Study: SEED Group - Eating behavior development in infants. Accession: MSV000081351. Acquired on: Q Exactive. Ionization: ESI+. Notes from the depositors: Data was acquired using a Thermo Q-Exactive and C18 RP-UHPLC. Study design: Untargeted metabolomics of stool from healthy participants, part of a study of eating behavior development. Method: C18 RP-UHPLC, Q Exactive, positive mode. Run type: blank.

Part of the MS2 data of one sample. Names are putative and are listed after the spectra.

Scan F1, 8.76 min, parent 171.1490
vs (70-100%): 171.1490 [C9H19N2O+ precursor]
s (30-70%): 72.0447 [C3H6NO+ (C6H13N lost)],89.0710 [C3H9N2O+ (C6H10 lost)],112.1120 [C7H14N+ (C2H5NO lost)],154.1224 [C9H16NO+ (NH3 lost)]
m (10-30%): 86.0964 [C5H12N+ (C4H7NO lost)],100.1119 [C6H14N+ (C3H5NO lost)],126.0911 [C7H12NO+ (C2H7N lost)],128.1068 [C7H14NO+ (C2H5N lost)]
w (0-10%): 62.9820,72.0810 [C4H10N+ (C5H9NO lost)],83.0855 [C6H11+ (C3H8N2O lost)],84.0808 [C5H10N+ (C4H9NO lost)],98.0962 [C6H12N+ (C3H7NO lost)],100.0754 [C5H10NO+ (C4H9N lost)],112.0753 [C6H10NO+ (C3H9N lost)],130.0612,154.0864
Scan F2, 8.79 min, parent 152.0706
vs (70-100%): 110.0600 [C6H8NO+ (C2H2O lost)],152.0707 [C8H10NO2+ precursor]
w (0-10%): 65.0392 [C5H5+ (C3H5NO2 lost)],81.0338 [C5H5O+ (C3H5NO lost)],89.0021,93.0452,95.0609,97.0097,134.0603 [C8H8NO+ (H2O lost)],135.0918
Scan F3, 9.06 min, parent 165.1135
vs (70-100%): 107.0603 [C6H7N2+ (C2H6N2 lost)],120.0807,124.0867 [C6H10N3+ (C2H3N lost)],148.0869 [C8H10N3+ (NH3 lost)]
s (30-70%): 83.0604 [C4H7N2+ (C4H6N2 lost)],121.0647,165.1135 [C8H13N4+ precursor]
m (10-30%): 122.0683
w (0-10%): 59.0611,77.0339,95.0490,110.0598,118.9207,125.0706,148.1121
Scan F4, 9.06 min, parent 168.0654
vs (70-100%): 126.0551 [C6H8NO2+ (C2H2O lost)]
m (10-30%): 84.9598,98.0598 [C5H8NO+ (C3H2O2 lost)],125.0707,150.0918
w (0-10%): 84.0444 [C4H6NO+ (C4H4O2 lost)],84.0811 [C5H10N+ (C3O3 lost)],89.0593,99.1356,122.0962,124.0866,168.0651 [C8H10NO3+ precursor]
Scan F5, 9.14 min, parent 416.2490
vs (70-100%): 89.0597 [C4H9O2+]
s (30-70%): 73.0286 [C3H5O2+],133.0860 [C6H13O3+]
m (10-30%): 177.1121 [C8H17O4+]
w (0-10%): 159.8491,225.9460,290.7446,371.2313
Scan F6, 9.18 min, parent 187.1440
vs (70-100%): 128.1069 [C7H14NO+ (C2H5NO lost)],145.1335 [C7H17N2O+ (C2H2O lost)]
s (30-70%): 84.0445 [C4H6NO+ (C5H13NO lost)],86.0965 [C5H12N+ (C4H7NO2 lost)],123.9643,126.0552,168.1384
m (10-30%): 88.0216,119.9755,127.0583,128.0706 [C6H10NO2+ (C3H9N lost)],142.1228 [C8H16NO+ (CH3NO lost)],142.1588,146.0813,187.1436 [C9H19N2O2+ precursor]
w (0-10%): 124.0394,140.1435,144.0657
Scan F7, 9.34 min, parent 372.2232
vs (70-100%): 89.0596 [C4H9O2+]
s (30-70%): 73.0286 [C3H5O2+],133.0856 [C6H13O3+],327.2002 [C14H31O8+ (CH3NO lost)]
w (0-10%): 87.0437 [C4H7O2+],177.1126 [C8H17O4+ (C7H17NO5 lost)],257.7753
Scan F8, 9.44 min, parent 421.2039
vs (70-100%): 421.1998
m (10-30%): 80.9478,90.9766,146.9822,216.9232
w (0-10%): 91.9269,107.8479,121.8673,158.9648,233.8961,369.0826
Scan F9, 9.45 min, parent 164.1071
vs (70-100%): 121.0648 [C8H9O+ (C2H5N lost)]
s (30-70%): 164.1070 [C10H14NO+ precursor]
m (10-30%): 83.0605,148.0869
w (0-10%): 63.8997,80.0363,96.9660,107.0603,122.0683,124.0866
Scan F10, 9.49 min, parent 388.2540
vs (70-100%): 89.0597 [C4H9O2+]
s (30-70%): 133.0859 [C6H13O3+]
m (10-30%): 177.1119 [C8H17O4+],184.8888,252.8767,371.2281 [C16H35O9+ (NH3 lost)]
w (0-10%): 87.0442,134.0893

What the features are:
F1 (171.1490): C9H19N2O+; most likely C9H18N2O as [M+H]+. No structure assigned.
F2 (152.0706): Ion formula C8H10NO2+; adduct and structure open.
F3 (165.1135): Ion formula C8H13N4+; adduct and structure open.
F4 (168.0654): Ion formula C8H10NO3+; adduct and structure open.
F5 (416.2490): C17H38NO10+; most likely C17H34O10 as [M+NH4]+. No structure assigned. Likely class: Carboxylic acids and derivatives.
Candidates for C17H34O10 [M+NH4]+, with the chance of each: O=COCCOCCOCCOCCOCCOCCOCCOCCO (in silico) 0.21 | not listed 0.79
F6 (187.1440): C9H19N2O2+; most likely C9H18N2O2 as [M+H]+. No structure assigned. Likely class: Carboxylic acids and derivatives.
Candidates for C9H18N2O2 [M+H]+, with the chance of each: N-(5-acetamidopentyl)acetamide, CC(=O)NCCCCCNC(C)=O 0.23 | not listed 0.77
F7 (372.2232): C15H34NO9+; most likely C15H30O9 as [M+NH4]+. No structure assigned. Likely class: Carboxylic acids and derivatives.
Candidates for C15H30O9 [M+NH4]+, with the chance of each: O=COCCOCCOCCOCCOCCOCCOCCO (in silico) 0.22 | O=C(O)CCOCCOCCOCCOCCOCCOCCO 0.05 | not listed 0.73
F8 (421.2039): Not annotated.
F9 (164.1071): Ion formula C10H14NO+; adduct and structure open.
F10 (388.2540): [M+NH4]+ of C16H34O9: Octaethylene glycol, OCCOCCOCCOCCOCCOCCOCCOCCO. Likely class: Organooxygen compounds.
Candidates for C16H34O9 [M+NH4]+, with the chance of each: Octaethylene glycol, OCCOCCOCCOCCOCCOCCOCCOCCO 0.91 | not listed 0.09
